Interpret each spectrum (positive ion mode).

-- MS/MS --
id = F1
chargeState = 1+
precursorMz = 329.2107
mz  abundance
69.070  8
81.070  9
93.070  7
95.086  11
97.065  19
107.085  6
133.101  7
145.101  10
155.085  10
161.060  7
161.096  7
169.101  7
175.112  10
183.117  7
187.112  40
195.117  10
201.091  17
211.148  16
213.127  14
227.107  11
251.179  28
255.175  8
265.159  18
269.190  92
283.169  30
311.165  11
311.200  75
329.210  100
Ion formula C21H29O3+; adduct and structure open. RT = 5.1 min.
Fragment ions: 69.070 = C5H9+; 81.070 = C6H9+; 93.070 = C7H9+; 95.086 = C7H11+; 97.065 = C6H9O+; 107.085 = C8H11+; 155.085 = C12H11+; 161.060 = C10H9O2+; 161.096 = C11H13O+; 169.101 = C13H13+; 175.112 = C12H15O+; 183.117 = C14H15+; 187.112 = C13H15O+; 195.117 = C15H15+; 201.091 = C13H13O2+; 211.148 = C16H19+; 213.127 = C15H17O+; 227.107 = C15H15O2+; 251.179 = C19H23+; 255.175 = C18H23O+; 265.159 = C19H21O+; 269.190 = C19H25O+; 283.169 = C19H23O2+; 311.200 = C21H27O2+; 329.210 = precursor

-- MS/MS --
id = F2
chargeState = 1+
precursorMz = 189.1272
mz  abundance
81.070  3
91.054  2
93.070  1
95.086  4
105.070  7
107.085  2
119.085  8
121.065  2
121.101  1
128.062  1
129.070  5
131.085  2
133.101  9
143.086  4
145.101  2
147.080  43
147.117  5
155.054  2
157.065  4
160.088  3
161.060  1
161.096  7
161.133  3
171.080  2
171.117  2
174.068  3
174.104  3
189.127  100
Ion formula C13H17O+; adduct and structure open. RT = 5.0 min.
Fragment ions: 81.070 = C6H9+; 91.054 = C7H7+; 95.086 = C7H11+; 105.070 = C8H9+; 107.085 = C8H11+; 119.085 = C9H11+; 121.065 = C8H9O+; 129.070 = C10H9+; 143.086 = C11H11+; 147.080 = C10H11O+; 161.096 = C11H13O+; 161.133 = C12H17+; 171.117 = C13H15+; 189.127 = precursor

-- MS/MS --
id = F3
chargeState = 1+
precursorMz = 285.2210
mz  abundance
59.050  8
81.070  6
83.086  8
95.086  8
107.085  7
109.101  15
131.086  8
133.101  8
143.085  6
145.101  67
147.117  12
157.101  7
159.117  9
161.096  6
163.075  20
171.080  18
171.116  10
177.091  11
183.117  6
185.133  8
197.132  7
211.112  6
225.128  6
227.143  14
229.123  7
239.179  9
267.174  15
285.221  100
Ion formula C20H29O+; adduct and structure open. RT = 5.4 min.
Fragment ions: 59.050 = C3H7O+; 81.070 = C6H9+; 83.086 = C6H11+; 95.086 = C7H11+; 107.085 = C8H11+; 109.101 = C8H13+; 143.085 = C11H11+; 157.101 = C12H13+; 161.096 = C11H13O+; 171.080 = C12H11O+; 171.116 = C13H15+; 183.117 = C14H15+; 185.133 = C14H17+; 197.132 = C15H17+; 227.143 = C16H19O+; 239.179 = C18H23+; 285.221 = precursor

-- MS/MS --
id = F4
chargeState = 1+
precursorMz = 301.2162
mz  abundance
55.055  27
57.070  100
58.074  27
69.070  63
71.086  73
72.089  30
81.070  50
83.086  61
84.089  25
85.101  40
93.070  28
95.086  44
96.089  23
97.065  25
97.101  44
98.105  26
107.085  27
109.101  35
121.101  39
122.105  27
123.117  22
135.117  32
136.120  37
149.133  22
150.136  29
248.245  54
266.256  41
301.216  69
Ion formula C20H29O2+; adduct and structure open. RT = 5.1 min.
Fragment ions: 55.055 = C4H7+; 57.070 = C4H9+; 69.070 = C5H9+; 71.086 = C5H11+; 81.070 = C6H9+; 83.086 = C6H11+; 85.101 = C6H13+; 93.070 = C7H9+; 95.086 = C7H11+; 97.065 = C6H9O+; 97.101 = C7H13+; 107.085 = C8H11+; 109.101 = C8H13+; 123.117 = C9H15+; 135.117 = C10H15+; 149.133 = C11H17+; 301.216 = precursor

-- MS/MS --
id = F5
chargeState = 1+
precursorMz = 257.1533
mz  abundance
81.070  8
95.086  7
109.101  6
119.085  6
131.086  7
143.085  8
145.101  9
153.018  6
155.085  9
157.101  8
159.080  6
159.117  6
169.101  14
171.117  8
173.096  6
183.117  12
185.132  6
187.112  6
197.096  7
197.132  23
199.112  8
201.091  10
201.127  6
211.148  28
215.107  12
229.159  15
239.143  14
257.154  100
Ion formula C17H21O2+; adduct and structure open. RT = 5.2 min.
Fragment ions: 81.070 = C6H9+; 95.086 = C7H11+; 109.101 = C8H13+; 119.085 = C9H11+; 143.085 = C11H11+; 155.085 = C12H11+; 157.101 = C12H13+; 159.080 = C11H11O+; 169.101 = C13H13+; 171.117 = C13H15+; 173.096 = C12H13O+; 183.117 = C14H15+; 185.132 = C14H17+; 187.112 = C13H15O+; 197.096 = C14H13O+; 197.132 = C15H17+; 199.112 = C14H15O+; 201.091 = C13H13O2+; 201.127 = C14H17O+; 211.148 = C16H19+; 215.107 = C14H15O2+; 229.159 = C16H21O+; 239.143 = C17H19O+; 257.154 = precursor

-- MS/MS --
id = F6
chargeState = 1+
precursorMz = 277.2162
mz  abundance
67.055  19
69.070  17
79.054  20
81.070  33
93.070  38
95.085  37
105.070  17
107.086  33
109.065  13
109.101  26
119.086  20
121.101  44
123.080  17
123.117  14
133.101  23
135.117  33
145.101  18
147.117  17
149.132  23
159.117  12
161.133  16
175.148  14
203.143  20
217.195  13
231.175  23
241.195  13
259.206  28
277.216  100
Ion formula C18H29O2+; adduct and structure open. RT = 5.3 min.
Fragment ions: 67.055 = C5H7+; 69.070 = C5H9+; 79.054 = C6H7+; 81.070 = C6H9+; 93.070 = C7H9+; 95.085 = C7H11+; 105.070 = C8H9+; 107.086 = C8H11+; 109.065 = C7H9O+; 109.101 = C8H13+; 119.086 = C9H11+; 123.080 = C8H11O+; 123.117 = C9H15+; 135.117 = C10H15+; 149.132 = C11H17+; 161.133 = C12H17+; 175.148 = C13H19+; 203.143 = C14H19O+; 217.195 = C16H25+; 231.175 = C16H23O+; 241.195 = C18H25+; 259.206 = C18H27O+; 277.216 = precursor

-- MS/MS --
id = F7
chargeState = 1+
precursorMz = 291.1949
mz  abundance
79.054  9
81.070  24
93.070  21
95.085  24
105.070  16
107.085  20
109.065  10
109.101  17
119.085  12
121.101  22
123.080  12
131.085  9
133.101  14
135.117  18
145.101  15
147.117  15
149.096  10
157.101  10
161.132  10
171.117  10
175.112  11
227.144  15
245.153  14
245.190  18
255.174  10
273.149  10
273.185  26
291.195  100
Ion formula C18H27O3+; adduct and structure open. RT = 5.2 min.
Fragment ions: 79.054 = C6H7+; 81.070 = C6H9+; 93.070 = C7H9+; 95.085 = C7H11+; 105.070 = C8H9+; 107.085 = C8H11+; 109.065 = C7H9O+; 109.101 = C8H13+; 119.085 = C9H11+; 123.080 = C8H11O+; 135.117 = C10H15+; 149.096 = C10H13O+; 157.101 = C12H13+; 161.132 = C12H17+; 171.117 = C13H15+; 175.112 = C12H15O+; 227.144 = C16H19O+; 245.153 = C16H21O2+; 245.190 = C17H25O+; 255.174 = C18H23O+; 273.185 = C18H25O2+; 291.195 = precursor

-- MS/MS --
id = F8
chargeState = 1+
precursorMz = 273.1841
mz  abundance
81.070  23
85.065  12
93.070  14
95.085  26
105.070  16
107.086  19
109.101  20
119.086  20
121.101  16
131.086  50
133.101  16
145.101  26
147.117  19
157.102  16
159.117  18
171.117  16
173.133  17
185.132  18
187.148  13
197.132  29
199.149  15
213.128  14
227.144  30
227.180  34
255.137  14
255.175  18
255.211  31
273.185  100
Ion formula C18H25O2+; adduct and structure open. RT = 5.1 min.
Fragment ions: 81.070 = C6H9+; 85.065 = C5H9O+; 93.070 = C7H9+; 95.085 = C7H11+; 105.070 = C8H9+; 107.086 = C8H11+; 109.101 = C8H13+; 119.086 = C9H11+; 157.102 = C12H13+; 171.117 = C13H15+; 173.133 = C13H17+; 185.132 = C14H17+; 187.148 = C14H19+; 197.132 = C15H17+; 199.149 = C15H19+; 213.128 = C15H17O+; 227.144 = C16H19O+; 227.180 = C17H23+; 255.175 = C18H23O+; 273.185 = precursor

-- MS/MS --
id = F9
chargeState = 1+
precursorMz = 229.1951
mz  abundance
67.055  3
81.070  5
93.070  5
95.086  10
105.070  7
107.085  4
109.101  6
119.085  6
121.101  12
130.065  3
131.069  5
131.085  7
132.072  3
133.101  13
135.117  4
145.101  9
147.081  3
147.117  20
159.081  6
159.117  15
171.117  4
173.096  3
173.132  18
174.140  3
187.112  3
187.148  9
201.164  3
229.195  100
Ion formula C17H25+; adduct and structure open. RT = 5.1 min.
Fragment ions: 67.055 = C5H7+; 81.070 = C6H9+; 93.070 = C7H9+; 95.086 = C7H11+; 105.070 = C8H9+; 107.085 = C8H11+; 109.101 = C8H13+; 119.085 = C9H11+; 135.117 = C10H15+; 171.117 = C13H15+; 173.132 = C13H17+; 174.140 = C13H18+•; 187.148 = C14H19+; 201.164 = C15H21+; 229.195 = precursor

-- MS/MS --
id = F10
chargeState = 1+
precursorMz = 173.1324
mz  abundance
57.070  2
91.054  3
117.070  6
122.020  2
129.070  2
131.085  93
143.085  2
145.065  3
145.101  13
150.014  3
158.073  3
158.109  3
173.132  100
Ion formula C13H17+; adduct and structure open. RT = 5.1 min.
Fragment ions: 117.070 = C9H9+; 173.132 = precursor

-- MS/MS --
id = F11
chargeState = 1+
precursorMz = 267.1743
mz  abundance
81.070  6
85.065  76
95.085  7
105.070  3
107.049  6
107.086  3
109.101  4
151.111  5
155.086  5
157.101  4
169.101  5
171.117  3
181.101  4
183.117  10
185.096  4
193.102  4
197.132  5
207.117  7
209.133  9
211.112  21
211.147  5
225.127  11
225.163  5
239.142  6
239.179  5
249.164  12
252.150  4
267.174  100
Ion formula C19H23O+; adduct and structure open. RT = 5.3 min.
Fragment ions: 81.070 = C6H9+; 85.065 = C5H9O+; 95.085 = C7H11+; 105.070 = C8H9+; 107.049 = C7H7O+; 107.086 = C8H11+; 109.101 = C8H13+; 151.111 = C10H15O+; 155.086 = C12H11+; 157.101 = C12H13+; 169.101 = C13H13+; 171.117 = C13H15+; 181.101 = C14H13+; 183.117 = C14H15+; 185.096 = C13H13O+; 193.102 = C15H13+; 197.132 = C15H17+; 207.117 = C16H15+; 209.133 = C16H17+; 211.112 = C15H15O+; 211.147 = C16H19+; 225.127 = C16H17O+; 239.142 = C17H19O+; 239.179 = C18H23+; 249.164 = C19H21+; 267.174 = precursor

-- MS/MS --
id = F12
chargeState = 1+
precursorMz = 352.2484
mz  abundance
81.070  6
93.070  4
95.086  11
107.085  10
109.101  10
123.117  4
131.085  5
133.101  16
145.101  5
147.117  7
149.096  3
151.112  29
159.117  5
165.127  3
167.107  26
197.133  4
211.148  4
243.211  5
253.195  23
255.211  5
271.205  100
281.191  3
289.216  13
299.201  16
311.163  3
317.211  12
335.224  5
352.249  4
C20H34NO4+; most likely C20H30O4 as [M+NH4]+. No structure assigned. RT = 5.3 min.
Fragment ions: 81.070 = C6H9+; 95.086 = C7H11+; 107.085 = C8H11+; 109.101 = C8H13+; 151.112 = C10H15O+; 167.107 = C10H15O2+; 243.211 = C18H27+; 253.195 = C19H25+; 255.211 = C19H27+; 271.205 = C19H27O+; 289.216 = C19H29O2+; 299.201 = C20H27O2+; 317.211 = C20H29O3+; 352.249 = precursor

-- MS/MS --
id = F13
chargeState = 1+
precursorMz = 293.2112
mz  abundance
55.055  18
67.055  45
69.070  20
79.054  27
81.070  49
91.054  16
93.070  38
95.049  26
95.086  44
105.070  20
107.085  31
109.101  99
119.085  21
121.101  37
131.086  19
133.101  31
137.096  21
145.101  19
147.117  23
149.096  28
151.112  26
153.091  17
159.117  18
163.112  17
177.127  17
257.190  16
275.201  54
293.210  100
Ion formula C18H29O3+; adduct and structure open. Likely class: Fatty Acyls. RT = 5.2 min.
Fragment ions: 55.055 = C4H7+; 67.055 = C5H7+; 69.070 = C5H9+; 79.054 = C6H7+; 81.070 = C6H9+; 91.054 = C7H7+; 93.070 = C7H9+; 95.049 = C6H7O+; 95.086 = C7H11+; 105.070 = C8H9+; 107.085 = C8H11+; 109.101 = C8H13+; 119.085 = C9H11+; 137.096 = C9H13O+; 149.096 = C10H13O+; 151.112 = C10H15O+; 153.091 = C9H13O2+; 163.112 = C11H15O+; 177.127 = C12H17O+; 257.190 = C18H25O+; 275.201 = C18H27O2+; 293.210 = precursor

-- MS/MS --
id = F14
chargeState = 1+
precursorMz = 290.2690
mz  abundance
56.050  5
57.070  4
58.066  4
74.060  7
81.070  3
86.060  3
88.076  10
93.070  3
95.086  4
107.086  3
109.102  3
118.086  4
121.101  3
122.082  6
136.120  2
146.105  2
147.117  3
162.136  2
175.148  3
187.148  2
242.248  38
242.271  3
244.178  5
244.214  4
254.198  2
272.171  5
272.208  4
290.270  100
Ion formula C16H36NO3+; adduct and structure open. RT = 5.2 min.
Fragment ions: 56.050 = C3H6N+; 57.070 = C4H9+; 58.066 = C3H8N+; 74.060 = C3H8NO+; 81.070 = C6H9+; 86.060 = C4H8NO+; 88.076 = C4H10NO+; 93.070 = C7H9+; 95.086 = C7H11+; 107.086 = C8H11+; 109.102 = C8H13+; 118.086 = C5H12NO2+; 122.082 = C4H12NO3+; 242.248 = C15H32NO+; 290.270 = precursor
Candidates for C16H36NO3 [M]+, with the chance of each: dodecyl-hydroxy-bis(2-hydroxyethyl)azanium, CCCCCCCCCCCC[N+](O)(CCO)CCO (44%); CCCCCCCCCCCC[N+](CO)(CO)CCO (in silico) (5%); something else (51%)

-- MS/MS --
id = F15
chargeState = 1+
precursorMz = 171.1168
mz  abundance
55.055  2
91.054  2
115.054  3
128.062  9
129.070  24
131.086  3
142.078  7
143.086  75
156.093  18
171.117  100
Ion formula C13H15+; adduct and structure open. RT = 5.2 min.
Fragment ions: 128.062 = C10H8+•; 129.070 = C10H9+; 143.086 = C11H11+; 156.093 = C12H12+•; 171.117 = precursor

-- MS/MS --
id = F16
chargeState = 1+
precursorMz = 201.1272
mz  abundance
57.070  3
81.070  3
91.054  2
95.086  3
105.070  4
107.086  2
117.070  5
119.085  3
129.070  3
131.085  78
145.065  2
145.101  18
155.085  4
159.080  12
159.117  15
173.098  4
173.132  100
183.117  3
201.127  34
Ion formula C14H17O+; adduct and structure open. RT = 5.1 min.
Fragment ions: 105.070 = C8H9+; 117.070 = C9H9+; 159.080 = C11H11O+; 173.132 = C13H17+; 201.127 = precursor

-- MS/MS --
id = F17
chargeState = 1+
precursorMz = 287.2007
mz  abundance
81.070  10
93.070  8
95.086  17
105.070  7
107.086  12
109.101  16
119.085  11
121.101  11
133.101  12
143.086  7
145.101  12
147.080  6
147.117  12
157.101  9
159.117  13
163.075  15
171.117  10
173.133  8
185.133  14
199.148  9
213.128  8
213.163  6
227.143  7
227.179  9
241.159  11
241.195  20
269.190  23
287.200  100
Ion formula C19H27O2+; adduct and structure open. RT = 5.2 min.
Fragment ions: 81.070 = C6H9+; 93.070 = C7H9+; 95.086 = C7H11+; 105.070 = C8H9+; 107.086 = C8H11+; 109.101 = C8H13+; 119.085 = C9H11+; 143.086 = C11H11+; 147.080 = C10H11O+; 157.101 = C12H13+; 163.075 = C10H11O2+; 171.117 = C13H15+; 173.133 = C13H17+; 185.133 = C14H17+; 199.148 = C15H19+; 213.128 = C15H17O+; 227.143 = C16H19O+; 227.179 = C17H23+; 241.159 = C17H21O+; 241.195 = C18H25+; 269.190 = C19H25O+; 287.200 = precursor

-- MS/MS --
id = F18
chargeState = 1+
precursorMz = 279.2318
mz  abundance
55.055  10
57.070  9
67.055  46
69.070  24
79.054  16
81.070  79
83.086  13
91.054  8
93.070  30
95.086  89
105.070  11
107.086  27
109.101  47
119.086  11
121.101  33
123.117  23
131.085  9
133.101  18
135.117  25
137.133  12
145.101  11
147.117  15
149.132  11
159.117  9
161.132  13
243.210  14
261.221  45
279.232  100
Ion formula C18H31O2+; adduct and structure open. Likely class: Fatty Acyls. RT = 5.3 min.
Fragment ions: 55.055 = C4H7+; 57.070 = C4H9+; 67.055 = C5H7+; 69.070 = C5H9+; 79.054 = C6H7+; 81.070 = C6H9+; 83.086 = C6H11+; 91.054 = C7H7+; 93.070 = C7H9+; 95.086 = C7H11+; 105.070 = C8H9+; 107.086 = C8H11+; 109.101 = C8H13+; 119.086 = C9H11+; 123.117 = C9H15+; 135.117 = C10H15+; 137.133 = C10H17+; 149.132 = C11H17+; 161.132 = C12H17+; 243.210 = C18H27+; 261.221 = C18H29O+; 279.232 = precursor

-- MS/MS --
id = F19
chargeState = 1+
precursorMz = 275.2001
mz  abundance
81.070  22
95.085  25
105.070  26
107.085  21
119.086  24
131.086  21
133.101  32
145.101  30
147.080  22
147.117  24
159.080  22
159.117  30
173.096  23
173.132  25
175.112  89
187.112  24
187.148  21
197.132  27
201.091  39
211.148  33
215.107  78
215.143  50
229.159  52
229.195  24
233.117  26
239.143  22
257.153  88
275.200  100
Ion formula C18H27O2+; adduct and structure open. RT = 5.2 min.
Fragment ions: 81.070 = C6H9+; 95.085 = C7H11+; 105.070 = C8H9+; 107.085 = C8H11+; 119.086 = C9H11+; 147.080 = C10H11O+; 159.080 = C11H11O+; 173.096 = C12H13O+; 173.132 = C13H17+; 175.112 = C12H15O+; 187.112 = C13H15O+; 187.148 = C14H19+; 197.132 = C15H17+; 211.148 = C16H19+; 215.143 = C15H19O+; 229.159 = C16H21O+; 229.195 = C17H25+; 275.200 = precursor

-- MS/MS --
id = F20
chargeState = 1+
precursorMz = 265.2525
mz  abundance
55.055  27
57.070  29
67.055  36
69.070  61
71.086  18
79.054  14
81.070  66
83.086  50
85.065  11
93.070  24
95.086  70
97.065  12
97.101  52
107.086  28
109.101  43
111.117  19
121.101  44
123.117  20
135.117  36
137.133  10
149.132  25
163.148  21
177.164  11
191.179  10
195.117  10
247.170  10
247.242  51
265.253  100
Ion formula C18H33O+; adduct and structure open. Likely class: Fatty Acyls. RT = 5.1 min.
Fragment ions: 55.055 = C4H7+; 57.070 = C4H9+; 67.055 = C5H7+; 69.070 = C5H9+; 71.086 = C5H11+; 79.054 = C6H7+; 81.070 = C6H9+; 83.086 = C6H11+; 85.065 = C5H9O+; 93.070 = C7H9+; 95.086 = C7H11+; 97.065 = C6H9O+; 97.101 = C7H13+; 107.086 = C8H11+; 109.101 = C8H13+; 111.117 = C8H15+; 123.117 = C9H15+; 135.117 = C10H15+; 137.133 = C10H17+; 149.132 = C11H17+; 163.148 = C12H19+; 177.164 = C13H21+; 191.179 = C14H23+; 247.242 = C18H31+; 265.253 = precursor

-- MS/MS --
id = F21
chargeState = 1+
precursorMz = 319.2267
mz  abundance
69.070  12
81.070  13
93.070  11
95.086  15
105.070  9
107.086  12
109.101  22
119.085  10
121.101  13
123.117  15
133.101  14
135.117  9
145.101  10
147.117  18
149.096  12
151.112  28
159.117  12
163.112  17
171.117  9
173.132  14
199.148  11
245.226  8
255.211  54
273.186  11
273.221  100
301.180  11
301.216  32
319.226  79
Ion formula C20H31O3+; adduct and structure open. Likely class: Prenol lipids. RT = 5.1 min.
Fragment ions: 69.070 = C5H9+; 81.070 = C6H9+; 93.070 = C7H9+; 95.086 = C7H11+; 105.070 = C8H9+; 107.086 = C8H11+; 109.101 = C8H13+; 119.085 = C9H11+; 123.117 = C9H15+; 135.117 = C10H15+; 149.096 = C10H13O+; 151.112 = C10H15O+; 163.112 = C11H15O+; 171.117 = C13H15+; 173.132 = C13H17+; 199.148 = C15H19+; 245.226 = C18H29+; 255.211 = C19H27+; 273.186 = C18H25O2+; 273.221 = C19H29O+; 301.216 = C20H29O2+; 319.226 = precursor

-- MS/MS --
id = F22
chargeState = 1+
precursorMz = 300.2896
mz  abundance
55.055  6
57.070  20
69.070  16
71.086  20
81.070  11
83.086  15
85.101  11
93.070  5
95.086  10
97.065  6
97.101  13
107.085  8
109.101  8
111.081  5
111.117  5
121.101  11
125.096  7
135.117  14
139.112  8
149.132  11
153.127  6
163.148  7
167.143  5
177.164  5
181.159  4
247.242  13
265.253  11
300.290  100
Ion formula C18H38NO2+; adduct and structure open. RT = 5.1 min.
Fragment ions: 55.055 = C4H7+; 57.070 = C4H9+; 69.070 = C5H9+; 71.086 = C5H11+; 81.070 = C6H9+; 83.086 = C6H11+; 85.101 = C6H13+; 93.070 = C7H9+; 95.086 = C7H11+; 97.065 = C6H9O+; 97.101 = C7H13+; 107.085 = C8H11+; 109.101 = C8H13+; 111.081 = C7H11O+; 111.117 = C8H15+; 125.096 = C8H13O+; 135.117 = C10H15+; 139.112 = C9H15O+; 149.132 = C11H17+; 153.127 = C10H17O+; 163.148 = C12H19+; 247.242 = C18H31+; 265.253 = C18H33O+; 300.290 = precursor

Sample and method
Source given for the study: environmental samples
Acquired on: Q Exactive
Method: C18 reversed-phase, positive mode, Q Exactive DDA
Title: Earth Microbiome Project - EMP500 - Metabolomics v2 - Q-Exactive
